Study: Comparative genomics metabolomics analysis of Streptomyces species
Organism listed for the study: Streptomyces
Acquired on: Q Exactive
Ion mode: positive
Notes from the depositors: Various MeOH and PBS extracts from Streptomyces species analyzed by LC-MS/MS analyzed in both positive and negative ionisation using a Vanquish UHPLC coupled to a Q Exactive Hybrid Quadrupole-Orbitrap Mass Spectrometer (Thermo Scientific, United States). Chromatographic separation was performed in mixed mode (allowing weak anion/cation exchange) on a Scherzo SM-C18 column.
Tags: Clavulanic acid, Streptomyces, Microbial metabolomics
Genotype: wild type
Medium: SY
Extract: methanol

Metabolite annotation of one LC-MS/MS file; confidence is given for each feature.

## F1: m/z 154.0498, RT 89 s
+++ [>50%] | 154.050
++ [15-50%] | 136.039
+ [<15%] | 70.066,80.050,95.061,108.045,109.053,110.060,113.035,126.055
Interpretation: Ion C7H8NO3+, likely [M+H]+ of C7H7NO3; structure open. Estimated probability 0.91.
Assigned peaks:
154.050 precursor
136.039 C7H6NO2+ (H2O lost)
126.055 C6H8NO2+ (CO lost)
110.060 C6H8NO+ (CO2 lost)
109.053 C6H7NO+•
108.045 C6H6NO+ (CH2O2 lost)
80.050 C5H6N+ (C2H2O3 lost)
70.066 C4H8N+ (C3O3 lost)
Candidates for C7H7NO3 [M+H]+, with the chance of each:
5-Aminosalicylic acid, Nc1ccc(O)c(C(=O)O)c1, p=35%
not listed, p=65%

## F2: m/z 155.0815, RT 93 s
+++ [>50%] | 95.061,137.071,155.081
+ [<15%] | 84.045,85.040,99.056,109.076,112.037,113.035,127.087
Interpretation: Ion formula C7H11N2O2+; adduct and structure open. Estimated probability 1.00.
Assigned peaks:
155.081 precursor
137.071 C7H9N2O+ (H2O lost)
127.087 C6H11N2O+ (CO lost)
109.076 C6H9N2+ (CH2O2 lost)
95.061 C5H7N2+ (C2H4O2 lost)
85.040 C3H5N2O+ (C4H6O lost)

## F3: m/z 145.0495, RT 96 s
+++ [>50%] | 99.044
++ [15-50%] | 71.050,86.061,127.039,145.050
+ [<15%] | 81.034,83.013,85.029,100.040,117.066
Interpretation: Ion formula C6H9O4+; adduct and structure open. Estimated probability 1.00.
Assigned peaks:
145.050 precursor
127.039 C6H7O3+ (H2O lost)
99.044 C5H7O2+ (CH2O2 lost)
85.029 C4H5O2+ (C2H4O2 lost)
83.013 C4H3O2+ (C2H6O2 lost)
81.034 C5H5O+ (CH2O2 + H2O lost)
71.050 C4H7O+ (C2H2O3 lost)

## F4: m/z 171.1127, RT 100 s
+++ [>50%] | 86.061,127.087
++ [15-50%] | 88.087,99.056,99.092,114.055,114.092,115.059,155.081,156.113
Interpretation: Ion formula C8H15N2O2+; adduct and structure open. Estimated probability 0.98.
Assigned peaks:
155.081 C7H11N2O2+ (CH4 lost)
127.087 C6H11N2O+ (C2H4O lost)
114.092 C6H12NO+ (C2H3NO lost)
114.055 C5H8NO2+ (C3H7N lost)
99.092 C5H11N2+ (C3H4O2 lost)
99.056 C4H7N2O+ (C4H8O lost)
86.061 C4H8NO+ (C4H7NO lost)

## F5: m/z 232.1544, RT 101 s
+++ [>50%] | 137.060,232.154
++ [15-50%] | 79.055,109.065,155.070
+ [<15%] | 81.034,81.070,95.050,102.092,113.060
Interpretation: Ion formula C11H22NO4+; adduct and structure open. Estimated probability 1.00.
Assigned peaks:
232.154 precursor
155.070 C8H11O3+ (C3H11NO lost)
137.060 C8H9O2+ (C3H13NO2 lost)
113.060 C6H9O2+
109.065 C7H9O+
95.050 C6H7O+
81.070 C6H9+
81.034 C5H5O+
79.055 C6H7+

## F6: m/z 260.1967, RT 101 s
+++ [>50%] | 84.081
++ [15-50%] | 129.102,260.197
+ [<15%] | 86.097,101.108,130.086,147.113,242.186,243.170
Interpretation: Level 2: H-Lys-Leu-OH | C12H25N3O3 | [M+H]+ | O=C(O)C(CC(C)C)NC(=O)C(N)CCCCN Regioisomers cannot be ruled out by MS2. Class: Organic acids and derivatives / Carboxylic acids and derivatives.
Assigned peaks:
260.197 precursor
243.170 C12H23N2O3+ (NH3 lost)
242.186 C12H24N3O2+ (H2O lost)
147.113 C6H15N2O2+
130.086 C6H12NO2+
129.102 C6H13N2O+
101.108 C5H13N2+
86.097 C5H12N+
84.081 C5H10N+

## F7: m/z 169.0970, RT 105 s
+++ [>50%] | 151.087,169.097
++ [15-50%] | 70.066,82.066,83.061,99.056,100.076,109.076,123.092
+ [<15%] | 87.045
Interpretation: Ion C8H13N2O2+, likely [M+H]+ of C8H12N2O2; structure open. Estimated probability 0.83.
Assigned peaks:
169.097 precursor
151.087 C8H11N2O+ (H2O lost)
123.092 C7H11N2+ (CH2O2 lost)
109.076 C6H9N2+ (C2H4O2 lost)
100.076 C5H10NO+ (C3H3NO lost)
99.056 C4H7N2O+ (C4H6O lost)
87.045 C4H7O2+ (C4H6N2 lost)
83.061 C4H7N2+ (C4H6O2 lost)
82.066 C5H8N+ (C3H5NO2 lost)
70.066 C4H8N+ (C4H5NO2 lost)

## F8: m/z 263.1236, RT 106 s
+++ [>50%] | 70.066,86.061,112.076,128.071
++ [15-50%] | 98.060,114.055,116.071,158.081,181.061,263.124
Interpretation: Ion formula C10H19N2O6+; adduct and structure open. Likely class: Carboxylic acids and derivatives. Estimated probability 1.00.
Assigned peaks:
263.124 precursor
181.061 C8H9N2O3+ (C2H10O3 lost)
158.081 C7H12NO3+
128.071 C6H10NO2+
116.071 C5H10NO2+
114.055 C5H8NO2+
112.076 C6H10NO+
98.060 C5H8NO+
86.061 C4H8NO+
70.066 C4H8N+

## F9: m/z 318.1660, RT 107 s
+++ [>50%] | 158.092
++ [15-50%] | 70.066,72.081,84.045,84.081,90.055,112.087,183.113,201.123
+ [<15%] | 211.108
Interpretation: Ion C13H24N3O6+, likely [M+H]+ of C13H23N3O6; structure open. Estimated probability 0.98.
Assigned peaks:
211.108 C10H15N2O3+
201.123 C9H17N2O3+
183.113 C9H15N2O2+
158.092 C6H12N3O2+
112.087 C5H10N3+
90.055 C3H8NO2+
84.081 C5H10N+
84.045 C4H6NO+
72.081 C4H10N+
70.066 C4H8N+

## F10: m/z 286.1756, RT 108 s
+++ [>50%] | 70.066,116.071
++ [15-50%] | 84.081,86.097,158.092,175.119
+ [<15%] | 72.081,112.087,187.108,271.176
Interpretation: Ion C13H24N3O4+, likely [M+H]+ of C13H23N3O4; structure open. Estimated probability 0.96.
Assigned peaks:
187.108 C8H15N2O3+ (C5H9NO lost)
158.092 C6H12N3O2+
116.071 C5H10NO2+
112.087 C5H10N3+
86.097 C5H12N+
84.081 C5H10N+
72.081 C4H10N+
70.066 C4H8N+

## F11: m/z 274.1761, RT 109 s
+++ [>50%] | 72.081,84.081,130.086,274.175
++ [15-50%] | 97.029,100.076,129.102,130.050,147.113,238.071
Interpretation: Ion C12H24N3O4+, likely [M+H]+ of C12H23N3O4; structure open. Likely class: Carboxylic acids and derivatives. Estimated probability 0.94.
Assigned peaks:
274.175 precursor
147.113 C6H15N2O2+
130.086 C6H12NO2+
130.050 C5H8NO3+
129.102 C6H13N2O+
100.076 C5H10NO+
97.029 C5H5O2+
84.081 C5H10N+
72.081 C4H10N+

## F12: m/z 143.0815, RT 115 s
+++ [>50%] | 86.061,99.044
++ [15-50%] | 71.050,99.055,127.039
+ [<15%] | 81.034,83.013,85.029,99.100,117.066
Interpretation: Ion formula C6H11N2O2+; adduct and structure open. Estimated probability 1.00.
Assigned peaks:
117.066 C4H9N2O2+ (C2H2 lost)
99.055 C4H7N2O+ (C2H4O lost)
99.044 C5H7O2+ (CH4N2 lost)
86.061 C4H8NO+ (C2H3NO lost)
85.029 C4H5O2+ (C2H6N2 lost)
83.013 C4H3O2+ (C2H8N2 lost)
81.034 C5H5O+ (CH6N2O lost)
71.050 C4H7O+ (C2H4N2O lost)

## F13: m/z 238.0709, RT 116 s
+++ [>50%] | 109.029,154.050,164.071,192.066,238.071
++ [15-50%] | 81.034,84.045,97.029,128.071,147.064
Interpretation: Ion C11H12NO5+, likely [M+H]+ of C11H11NO5; structure open. Likely class: Carboxylic acids and derivatives. Estimated probability 0.78.
Assigned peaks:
238.071 precursor
192.066 C10H10NO3+ (CH2O2 lost)
164.071 C9H10NO2+ (C2H2O3 lost)
154.050 C7H8NO3+ (C4H4O2 lost)
109.029 C6H5O2+
97.029 C5H5O2+
84.045 C4H6NO+
81.034 C5H5O+
Candidates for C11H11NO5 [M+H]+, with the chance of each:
O=C(CN1C(=O)CCC1C(=O)O)c1ccco1, p=21%
not listed, p=79%

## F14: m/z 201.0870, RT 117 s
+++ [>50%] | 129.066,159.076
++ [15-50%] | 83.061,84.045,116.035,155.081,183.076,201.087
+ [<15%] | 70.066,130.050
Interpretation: Ion formula C8H13N2O4+; adduct and structure open. May be an in-source fragment. Estimated probability 0.99.
Assigned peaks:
201.087 precursor
183.076 C8H11N2O3+ (H2O lost)
159.076 C6H11N2O3+ (C2H2O lost)
155.081 C7H11N2O2+ (CH2O2 lost)
130.050 C5H8NO3+ (C3H5NO lost)
129.066 C5H9N2O2+ (C3H4O2 lost)
116.035 C4H6NO3+ (C4H7NO lost)
84.045 C4H6NO+
83.061 C4H7N2+
70.066 C4H8N+

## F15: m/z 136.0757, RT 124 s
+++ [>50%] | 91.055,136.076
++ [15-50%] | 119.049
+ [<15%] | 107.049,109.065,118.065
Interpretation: Ion formula C8H10NO+; adduct and structure open. May be an in-source fragment. Estimated probability 1.00.
Assigned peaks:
136.076 precursor
119.049 C8H7O+ (NH3 lost)
118.065 C8H8N+ (H2O lost)
91.055 C7H7+ (CH3NO lost)

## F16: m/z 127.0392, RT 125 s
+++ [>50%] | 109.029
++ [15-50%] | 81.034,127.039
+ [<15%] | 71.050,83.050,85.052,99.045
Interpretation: Ion formula C6H7O3+; adduct and structure open. Estimated probability 1.00.
Assigned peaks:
127.039 precursor
109.029 C6H5O2+ (H2O lost)
81.034 C5H5O+ (CH2O2 lost)

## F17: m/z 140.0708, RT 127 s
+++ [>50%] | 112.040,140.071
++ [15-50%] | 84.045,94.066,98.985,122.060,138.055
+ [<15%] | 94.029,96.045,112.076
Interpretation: Ion C7H10NO2+, likely [M+H]+ of C7H9NO2; structure open. Estimated probability 0.75.
Assigned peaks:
140.071 precursor
122.060 C7H8NO+ (H2O lost)
112.076 C6H10NO+ (CO lost)
112.040 C5H6NO2+ (C2H4 lost)
96.045 C5H6NO+ (C2H4O lost)
94.066 C6H8N+ (CH2O2 lost)
94.029 C5H4NO+ (C2H6O lost)
84.045 C4H6NO+ (C3H4O lost)

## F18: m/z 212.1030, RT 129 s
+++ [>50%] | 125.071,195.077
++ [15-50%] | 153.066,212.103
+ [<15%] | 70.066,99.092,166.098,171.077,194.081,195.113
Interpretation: Ion C9H14N3O3+, likely [M+H]+ of C9H13N3O3; structure open. Likely class: Carboxylic acids and derivatives. Estimated probability 0.94.
Assigned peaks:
212.103 precursor
195.077 C9H11N2O3+ (NH3 lost)
171.077 C7H11N2O3+ (C2H3N lost)
166.098 C8H12N3O+ (CH2O2 lost)
153.066 C7H9N2O2+ (C2H5NO lost)
125.071 C6H9N2O+ (C3H5NO2 lost)
99.092 C5H11N2+
70.066 C4H8N+
Candidates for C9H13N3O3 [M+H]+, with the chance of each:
NC(=O)CC1NC(=O)C2CCCN2C1=O (in silico), p=12%
not listed, p=88%

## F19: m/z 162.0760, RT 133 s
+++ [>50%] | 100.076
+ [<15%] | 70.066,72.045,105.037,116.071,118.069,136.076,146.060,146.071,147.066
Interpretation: Ion C6H12NO4+, likely [M+H]+ of C6H11NO4; structure open. Estimated probability 0.92.
Assigned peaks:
100.076 C5H10NO+ (CH2O3 lost)
72.045 C3H6NO+ (C3H6O3 lost)
70.066 C4H8N+ (C2H4O4 lost)

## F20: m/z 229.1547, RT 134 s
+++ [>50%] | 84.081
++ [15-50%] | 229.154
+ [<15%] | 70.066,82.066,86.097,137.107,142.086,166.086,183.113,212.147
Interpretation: Ion C11H21N2O3+, likely [M+H]+ of C11H20N2O3; structure open. Likely class: Carboxylic acids and derivatives. Estimated probability 0.79.
Assigned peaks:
229.154 precursor
183.113 C9H15N2O2+ (C2H6O lost)
166.086 C9H12NO2+ (C2H9NO lost)
142.086 C7H12NO2+ (C4H9NO lost)
84.081 C5H10N+
70.066 C4H8N+

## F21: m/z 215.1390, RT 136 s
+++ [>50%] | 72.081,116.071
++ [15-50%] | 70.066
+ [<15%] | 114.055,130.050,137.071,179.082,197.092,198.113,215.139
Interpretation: Ion C10H19N2O3+, likely [M+H]+ of C10H18N2O3; structure open. Likely class: Carboxylic acids and derivatives. Estimated probability 0.99.
Assigned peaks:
215.139 precursor
137.071 C7H9N2O+ (C3H10O2 lost)
116.071 C5H10NO2+ (C5H9NO lost)
72.081 C4H10N+
70.066 C4H8N+

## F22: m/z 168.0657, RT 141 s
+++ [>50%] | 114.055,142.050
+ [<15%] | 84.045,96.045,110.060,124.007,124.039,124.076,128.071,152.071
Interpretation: Ion formula C8H10NO3+; adduct and structure open. Estimated probability 0.99.
Assigned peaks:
142.050 C6H8NO3+ (C2H2 lost)
124.076 C7H10NO+ (CO2 lost)
124.039 C6H6NO2+ (C2H4O lost)
114.055 C5H8NO2+ (C3H2O lost)
110.060 C6H8NO+ (C2H2O2 lost)
84.045 C4H6NO+ (C4H4O2 lost)

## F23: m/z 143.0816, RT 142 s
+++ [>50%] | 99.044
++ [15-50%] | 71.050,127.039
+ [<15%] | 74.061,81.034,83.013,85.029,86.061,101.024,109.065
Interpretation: Ion formula C6H11N2O2+; adduct and structure open. Estimated probability 0.97.
Assigned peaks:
99.044 C5H7O2+ (CH4N2 lost)
86.061 C4H8NO+ (C2H3NO lost)
85.029 C4H5O2+ (C2H6N2 lost)
83.013 C4H3O2+ (C2H8N2 lost)
81.034 C5H5O+ (CH6N2O lost)
71.050 C4H7O+ (C2H4N2O lost)

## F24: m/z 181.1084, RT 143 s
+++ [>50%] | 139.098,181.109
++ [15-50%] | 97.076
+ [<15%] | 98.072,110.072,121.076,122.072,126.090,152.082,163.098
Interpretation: Ion C8H13N4O+, likely [M+H]+ of C8H12N4O; structure open. Estimated probability 0.97.
Assigned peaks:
181.109 precursor
163.098 C8H11N4+ (H2O lost)
139.098 C6H11N4+ (C2H2O lost)
121.076 C7H9N2+ (CH4N2O lost)
110.072 C5H8N3+ (C3H5NO lost)
98.072 C4H8N3+ (C4H5NO lost)
97.076 C5H9N2+ (C3H4N2O lost)

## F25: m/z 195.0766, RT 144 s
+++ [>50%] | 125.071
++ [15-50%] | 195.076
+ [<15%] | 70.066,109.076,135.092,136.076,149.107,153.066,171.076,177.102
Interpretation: Ion formula C9H11N2O3+; adduct and structure open. Estimated probability 1.00.
Assigned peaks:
195.076 precursor
153.066 C7H9N2O2+ (C2H2O lost)
125.071 C6H9N2O+ (C3H2O2 lost)
70.066 C4H8N+

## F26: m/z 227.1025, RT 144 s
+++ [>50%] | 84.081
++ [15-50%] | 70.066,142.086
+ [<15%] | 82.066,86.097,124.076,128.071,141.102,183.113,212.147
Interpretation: Ion formula C10H15N2O4+; adduct and structure open. Estimated probability 0.99.
Assigned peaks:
183.113 C9H15N2O2+ (CO2 lost)
142.086 C7H12NO2+ (C3H3NO2 lost)
124.076 C7H10NO+
86.097 C5H12N+
84.081 C5H10N+
82.066 C5H8N+
70.066 C4H8N+

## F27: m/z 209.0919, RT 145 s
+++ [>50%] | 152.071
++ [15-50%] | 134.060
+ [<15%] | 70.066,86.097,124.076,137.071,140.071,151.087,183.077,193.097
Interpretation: Ion formula C10H13N2O3+; adduct and structure open. Estimated probability 0.93.
Assigned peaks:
152.071 C8H10NO2+ (C2H3NO lost)
151.087 C8H11N2O+ (C2H2O2 lost)
140.071 C7H10NO2+ (C3H3NO lost)
134.060 C8H8NO+ (C2H5NO2 lost)
70.066 C4H8N+

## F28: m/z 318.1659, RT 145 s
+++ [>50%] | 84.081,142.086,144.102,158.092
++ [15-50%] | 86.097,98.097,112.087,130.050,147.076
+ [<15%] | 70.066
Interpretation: Ion C13H24N3O6+, likely [M+H]+ of C13H23N3O6; structure open. Likely class: Carboxylic acids and derivatives. Estimated probability 0.98.
Assigned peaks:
158.092 C6H12N3O2+
147.076 C5H11N2O3+
144.102 C7H14NO2+
142.086 C7H12NO2+
130.050 C5H8NO3+
112.087 C5H10N3+
98.097 C6H12N+
86.097 C5H12N+
84.081 C5H10N+
70.066 C4H8N+

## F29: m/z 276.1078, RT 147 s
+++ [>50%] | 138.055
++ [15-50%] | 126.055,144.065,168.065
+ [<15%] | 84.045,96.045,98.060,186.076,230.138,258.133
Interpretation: Ion formula C11H18NO7+; adduct and structure open. Likely class: Organooxygen compounds. Estimated probability 1.00.
Assigned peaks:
186.076 C8H12NO4+ (C3H6O3 lost)
168.065 C8H10NO3+
144.065 C6H10NO3+
138.055 C7H8NO2+
126.055 C6H8NO2+
98.060 C5H8NO+
96.045 C5H6NO+
84.045 C4H6NO+

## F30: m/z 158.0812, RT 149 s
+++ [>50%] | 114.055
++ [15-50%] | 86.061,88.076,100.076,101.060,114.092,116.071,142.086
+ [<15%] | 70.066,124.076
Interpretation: Ion formula C7H12NO3+; adduct and structure open. Estimated probability 0.99.
Assigned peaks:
116.071 C5H10NO2+ (C2H2O lost)
114.092 C6H12NO+ (CO2 lost)
114.055 C5H8NO2+ (C2H4O lost)
101.060 C5H9O2+ (C2H3NO lost)
100.076 C5H10NO+ (C2H2O2 lost)
88.076 C4H10NO+ (C3H2O2 lost)
86.061 C4H8NO+ (C3H4O2 lost)
70.066 C4H8N+ (C3H4O3 lost)

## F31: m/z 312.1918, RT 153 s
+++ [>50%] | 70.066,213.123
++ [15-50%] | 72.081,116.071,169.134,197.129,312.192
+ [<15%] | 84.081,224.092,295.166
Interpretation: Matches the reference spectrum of Val-pro-pro. Formula C15H25N3O4, ion [M+H]+, structure CC(C)C(N)C(=O)N1CCCC1C(=O)N1CCCC1C(=O)O. (Organic Polymers / Polypeptides).
Assigned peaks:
312.192 precursor
213.123 C10H17N2O3+ (piece *N1CCCC1C(=O)N1CCCC1C(=O)O)
197.129 C10H17N2O2+ (piece *C(=O)C1CCCN1C(=O)C(N)C(C)C)
169.134 C9H17N2O+ (piece *C1CCCN1C(=O)C(N)C(C)C)
116.071 C5H10NO2+ (piece *N1CCCC1C(=O)O)
72.081 C4H10N+ valine immonium
70.066 C4H8N+ pyrrolinium (proline/pyrrolidine immonium)

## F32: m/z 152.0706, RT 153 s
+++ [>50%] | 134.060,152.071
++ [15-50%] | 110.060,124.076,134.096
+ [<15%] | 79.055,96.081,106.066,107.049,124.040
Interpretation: Ion formula C8H10NO2+; adduct and structure open. Estimated probability 1.00.
Assigned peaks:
152.071 precursor
134.060 C8H8NO+ (H2O lost)
124.076 C7H10NO+ (CO lost)
124.040 C6H6NO2+ (C2H4 lost)
110.060 C6H8NO+ (C2H2O lost)
107.049 C7H7O+ (CH3NO lost)
106.066 C7H8N+ (CH2O2 lost)
96.081 C6H10N+ (C2O2 lost)
79.055 C6H7+ (C2H3NO2 lost)

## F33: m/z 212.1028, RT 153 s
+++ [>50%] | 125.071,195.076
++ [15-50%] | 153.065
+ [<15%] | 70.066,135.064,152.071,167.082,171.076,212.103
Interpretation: Ion C9H14N3O3+, likely [M+H]+ of C9H13N3O3; structure open. Likely class: Carboxylic acids and derivatives. Estimated probability 0.97.
Assigned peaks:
212.103 precursor
195.076 C9H11N2O3+ (NH3 lost)
153.065 C7H9N2O2+ (C2H5NO lost)
125.071 C6H9N2O+ (C3H5NO2 lost)
70.066 C4H8N+
Candidates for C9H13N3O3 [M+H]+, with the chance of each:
NC(=O)CC1NC(=O)C2CCCN2C1=O (in silico), p=12%
not listed, p=88%

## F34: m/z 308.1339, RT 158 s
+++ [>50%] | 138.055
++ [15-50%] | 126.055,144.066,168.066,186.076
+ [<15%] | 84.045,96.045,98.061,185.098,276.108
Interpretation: Ion C12H22NO8+, likely [M+H]+ of C12H21NO8; structure open. Likely class: Organooxygen compounds. Estimated probability 0.99.
Assigned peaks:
276.108 C11H18NO7+ (CH4O lost)
186.076 C8H12NO4+
168.066 C8H10NO3+
144.066 C6H10NO3+
138.055 C7H8NO2+
126.055 C6H8NO2+
98.061 C5H8NO+
96.045 C5H6NO+
84.045 C4H6NO+
Candidates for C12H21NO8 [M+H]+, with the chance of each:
COC1OC(CO)C(O)C(OC(C)C(=O)O)C1NC(C)=O, p=47%
not listed, p=53%

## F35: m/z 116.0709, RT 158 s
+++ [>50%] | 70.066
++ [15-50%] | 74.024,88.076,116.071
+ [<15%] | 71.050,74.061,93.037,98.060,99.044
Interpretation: Ion formula C5H10NO2+; adduct and structure open. Likely class: Carboxylic acids and derivatives. Estimated probability 1.00.
Assigned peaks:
116.071 precursor
98.060 C5H8NO+ (H2O lost)
88.076 C4H10NO+ (CO lost)
74.061 C3H8NO+ (C2H2O lost)
74.024 C2H4NO2+ (C3H6 lost)
70.066 C4H8N+ (CH2O2 lost)

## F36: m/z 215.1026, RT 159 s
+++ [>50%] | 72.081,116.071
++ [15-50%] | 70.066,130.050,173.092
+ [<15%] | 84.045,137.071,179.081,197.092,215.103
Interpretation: Ion formula C9H15N2O4+; adduct and structure open. Likely class: Carboxylic acids and derivatives. Estimated probability 0.99.
Assigned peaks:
215.103 precursor
197.092 C9H13N2O3+ (H2O lost)
179.081 C9H11N2O2+ (2 H2O lost)
173.092 C7H13N2O3+ (C2H2O lost)
137.071 C7H9N2O+ (C2H6O3 lost)
130.050 C5H8NO3+ (C4H7NO lost)
116.071 C5H10NO2+ (C4H5NO2 lost)
84.045 C4H6NO+
72.081 C4H10N+
70.066 C4H8N+

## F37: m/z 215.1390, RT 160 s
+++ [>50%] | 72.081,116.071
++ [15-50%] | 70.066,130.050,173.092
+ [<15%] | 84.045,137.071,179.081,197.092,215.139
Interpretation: Ion C10H19N2O3+, likely [M+H]+ of C10H18N2O3; structure open. Likely class: Carboxylic acids and derivatives. Estimated probability 0.96.
Assigned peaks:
215.139 precursor
173.092 C7H13N2O3+ (C3H6 lost)
137.071 C7H9N2O+ (C3H10O2 lost)
130.050 C5H8NO3+ (C5H11N lost)
116.071 C5H10NO2+ (C5H9NO lost)
84.045 C4H6NO+
72.081 C4H10N+
70.066 C4H8N+

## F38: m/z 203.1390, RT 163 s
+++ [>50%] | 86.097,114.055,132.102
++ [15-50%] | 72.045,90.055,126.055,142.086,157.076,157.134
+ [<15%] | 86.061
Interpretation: Ion formula C9H19N2O3+; adduct and structure open. May be an in-source fragment. Estimated probability 1.00.
Assigned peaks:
157.134 C8H17N2O+ (CH2O2 lost)
142.086 C7H12NO2+ (C2H7NO lost)
132.102 C6H14NO2+ (C3H5NO lost)
126.055 C6H8NO2+ (C3H11NO lost)
114.055 C5H8NO2+ (C4H11NO lost)
90.055 C3H8NO2+
86.097 C5H12N+
86.061 C4H8NO+
72.045 C3H6NO+
